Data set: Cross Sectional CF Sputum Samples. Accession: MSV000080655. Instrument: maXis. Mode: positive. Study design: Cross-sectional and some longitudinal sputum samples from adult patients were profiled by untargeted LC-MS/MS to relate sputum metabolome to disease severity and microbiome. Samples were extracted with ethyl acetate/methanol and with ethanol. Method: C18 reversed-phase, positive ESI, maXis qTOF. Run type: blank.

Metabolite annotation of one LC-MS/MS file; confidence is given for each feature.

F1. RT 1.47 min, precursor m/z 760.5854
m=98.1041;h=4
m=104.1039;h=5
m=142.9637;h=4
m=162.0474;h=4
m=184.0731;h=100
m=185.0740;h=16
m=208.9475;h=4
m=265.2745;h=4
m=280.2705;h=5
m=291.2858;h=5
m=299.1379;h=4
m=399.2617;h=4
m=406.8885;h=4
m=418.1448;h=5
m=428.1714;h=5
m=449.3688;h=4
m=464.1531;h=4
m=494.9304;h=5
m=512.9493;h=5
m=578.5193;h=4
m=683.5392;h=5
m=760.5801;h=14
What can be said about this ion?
Fragments are those of a phosphatidylcholine. Mass fits PC 34:1, C42H82NO8P, as [M+H]+. Only the total of carbons and double bonds is known.
Annotated peaks: m/z 683.5392 C40H76O6P+ (C2H7NO2 lost); m/z 760.5801 C42H83NO8P+ precursor

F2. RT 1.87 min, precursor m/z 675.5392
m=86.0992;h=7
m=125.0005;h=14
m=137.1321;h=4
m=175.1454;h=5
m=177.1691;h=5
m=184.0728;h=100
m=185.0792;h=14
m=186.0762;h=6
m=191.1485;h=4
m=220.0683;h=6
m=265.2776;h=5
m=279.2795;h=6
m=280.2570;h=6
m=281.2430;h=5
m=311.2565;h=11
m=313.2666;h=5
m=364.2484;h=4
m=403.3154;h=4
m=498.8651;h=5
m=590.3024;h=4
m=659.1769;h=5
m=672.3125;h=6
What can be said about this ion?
SM 32:1;O2, C37H75N2O6P, [M+H]+; sphingomyelin by its class-specific fragments. Sum composition; the individual chains are not resolved.
Annotated peaks: m/z 125.0005 C2H6O4P+; m/z 137.1321 C10H17+; m/z 279.2795 C18H35N2+; m/z 311.2565 C19H35O3+

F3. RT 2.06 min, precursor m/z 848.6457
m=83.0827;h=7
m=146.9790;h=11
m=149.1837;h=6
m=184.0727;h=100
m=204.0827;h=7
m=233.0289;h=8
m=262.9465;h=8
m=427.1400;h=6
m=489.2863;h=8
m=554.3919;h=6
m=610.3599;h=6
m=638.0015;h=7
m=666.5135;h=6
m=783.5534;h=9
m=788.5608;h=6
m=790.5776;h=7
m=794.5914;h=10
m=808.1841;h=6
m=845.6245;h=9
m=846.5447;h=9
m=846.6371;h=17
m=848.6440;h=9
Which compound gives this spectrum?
Not annotated.

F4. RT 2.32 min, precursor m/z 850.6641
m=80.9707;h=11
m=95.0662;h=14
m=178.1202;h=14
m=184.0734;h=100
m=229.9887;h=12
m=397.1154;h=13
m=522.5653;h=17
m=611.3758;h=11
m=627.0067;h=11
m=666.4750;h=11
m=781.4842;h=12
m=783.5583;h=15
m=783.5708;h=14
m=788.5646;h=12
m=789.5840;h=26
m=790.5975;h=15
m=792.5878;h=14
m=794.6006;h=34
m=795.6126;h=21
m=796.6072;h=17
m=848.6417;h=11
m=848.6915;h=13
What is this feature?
ether phosphatidylcholine; PC O-42:5; C50H92NO7P; [M+H]+. Only the total of carbons and double bonds is known.
Annotated peaks: m/z 792.5878 C46H83NO7P+ (C4H10 lost); m/z 794.6006 C46H85NO7P+ (C4H8 lost); m/z 795.6126 C46H86NO7P+•; m/z 796.6072 C50H85O5P+•

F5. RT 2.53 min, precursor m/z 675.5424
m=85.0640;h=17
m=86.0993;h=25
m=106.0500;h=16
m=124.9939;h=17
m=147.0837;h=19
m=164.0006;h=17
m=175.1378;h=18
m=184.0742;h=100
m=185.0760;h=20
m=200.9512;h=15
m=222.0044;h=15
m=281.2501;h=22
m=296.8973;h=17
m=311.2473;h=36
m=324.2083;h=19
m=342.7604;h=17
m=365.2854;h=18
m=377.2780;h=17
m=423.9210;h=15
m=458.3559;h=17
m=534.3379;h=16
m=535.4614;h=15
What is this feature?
[M+H]+ of SM 32:1;O2, C37H75N2O6P (rule-based lipid annotation). Sum composition; the individual chains are not resolved.
Annotated peaks: m/z 85.0640 C5H9O+; m/z 106.0500 C3H8NO3+; m/z 365.2854 C26H37O+

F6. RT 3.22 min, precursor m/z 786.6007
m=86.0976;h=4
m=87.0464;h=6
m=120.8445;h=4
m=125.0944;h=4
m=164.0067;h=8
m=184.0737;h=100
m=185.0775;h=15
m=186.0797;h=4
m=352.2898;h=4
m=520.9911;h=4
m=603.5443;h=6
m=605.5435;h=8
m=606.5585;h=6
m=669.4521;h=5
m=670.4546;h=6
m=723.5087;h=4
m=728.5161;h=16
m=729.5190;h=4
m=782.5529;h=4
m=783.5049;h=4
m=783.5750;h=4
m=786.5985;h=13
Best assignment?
[M+H]+ of PC 36:2, C44H84NO8P (rule-based lipid annotation). Only the total of carbons and double bonds is known.
Annotated peaks: m/z 603.5443 C36H76O4P+; m/z 786.5985 C44H85NO8P+ precursor

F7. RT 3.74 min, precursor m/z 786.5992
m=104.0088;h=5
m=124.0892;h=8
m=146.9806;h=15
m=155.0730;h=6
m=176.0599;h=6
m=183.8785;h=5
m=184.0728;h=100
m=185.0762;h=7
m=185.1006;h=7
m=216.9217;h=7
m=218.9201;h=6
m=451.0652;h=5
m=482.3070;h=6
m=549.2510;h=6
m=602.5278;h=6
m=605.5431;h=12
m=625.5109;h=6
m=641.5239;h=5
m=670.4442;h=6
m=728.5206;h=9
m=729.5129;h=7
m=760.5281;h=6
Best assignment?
The ion is C44H85NO8P+.
Annotated peaks: m/z 641.5239 C38H74O5P+; m/z 728.5206 C40H75NO8P+ (C4H10 lost)

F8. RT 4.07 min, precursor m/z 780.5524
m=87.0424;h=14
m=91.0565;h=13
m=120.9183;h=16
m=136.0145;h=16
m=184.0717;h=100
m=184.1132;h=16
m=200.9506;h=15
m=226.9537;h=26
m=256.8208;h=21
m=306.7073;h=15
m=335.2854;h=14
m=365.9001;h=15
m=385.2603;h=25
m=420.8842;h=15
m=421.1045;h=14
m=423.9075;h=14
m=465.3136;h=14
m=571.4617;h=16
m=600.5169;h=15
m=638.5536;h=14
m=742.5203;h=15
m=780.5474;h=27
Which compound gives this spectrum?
Fragments are those of a phosphatidylcholine. Mass fits PC 36:5, C44H78NO8P, as [M+H]+. Sum composition; the individual chains are not resolved.
Annotated peaks: m/z 136.0145 C7H4O3+•; m/z 184.1132 C13H14N+; m/z 465.3136 C27H46O4P+; m/z 638.5536 C42H72NO3+; m/z 780.5474 C44H79NO8P+ precursor
